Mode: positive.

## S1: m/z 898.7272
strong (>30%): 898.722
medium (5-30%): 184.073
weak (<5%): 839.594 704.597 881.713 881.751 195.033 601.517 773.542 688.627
Lipid: PC 44:2 (C52H100NO8P, [M+H]+). Observed at 9.0 min.
Fragment ions: 898.722 C52H101NO8P+ (precursor); 704.597 C40H83NO6P+; 688.627 C44H82NO4+; 601.517 C39H69O4+; 184.073 C5H15NO4P+

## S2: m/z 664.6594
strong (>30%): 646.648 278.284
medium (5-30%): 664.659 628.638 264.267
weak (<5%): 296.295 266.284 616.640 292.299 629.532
Likely formula C43H85NO3 ([M+H]+, ion C43H86NO3+). Likely class: Sphingolipids. Observed at 9.0 min.
Fragment ions: 664.659 C43H86NO3+ (precursor); 646.648 C43H84NO2+; 628.638 C43H82NO+; 296.295 C19H38NO+; 278.284 C19H36N+; 264.267 C18H34N+

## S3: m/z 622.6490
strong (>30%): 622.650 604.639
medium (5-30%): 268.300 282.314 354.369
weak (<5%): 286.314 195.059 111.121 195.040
Likely formula C41H83NO2 ([M+H]+, ion C41H84NO2+). Likely class: Fatty Acyls. Observed at 9.1 min.
Structure candidates for C41H83NO2 [M+H]+, most likely first: CCCCCCCCCCCCCCCCCCCCCCC(=O)NC(C)C(O)CCCCCCCCCCCCCCC (in silico), p=0.19; something else, p=0.81
Fragment ions: 622.650 C41H84NO2+ (precursor); 604.639 C41H82NO+; 282.314 C19H40N+; 268.300 C18H38N+

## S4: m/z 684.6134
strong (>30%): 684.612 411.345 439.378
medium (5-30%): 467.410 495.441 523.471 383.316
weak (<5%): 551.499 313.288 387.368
triacylglycerol; TG 38:0; C41H78O6; [M+NH4]+. Observed at 9.1 min.
Fragment ions: 684.612 C41H82NO6+ (precursor); 523.471 C33H63O4+; 495.441 C31H59O4+; 467.410 C29H55O4+; 439.378 C27H51O4+; 411.345 C25H47O4+; 383.316 C23H43O4+; 313.288 C23H37+

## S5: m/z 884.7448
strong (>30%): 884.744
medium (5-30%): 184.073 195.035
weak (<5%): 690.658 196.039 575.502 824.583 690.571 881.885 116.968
Level 3: PC O-44:2 | C52H102NO7P | [M+H]+. Observed at 9.1 min.
Fragment ions: 884.744 C52H103NO7P+ (precursor); 575.502 C37H67O4+; 184.073 C5H15NO4P+

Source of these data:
Study organism: Homo sapiens/Rattus norvegicus
Method: QTOF positive mode
Title: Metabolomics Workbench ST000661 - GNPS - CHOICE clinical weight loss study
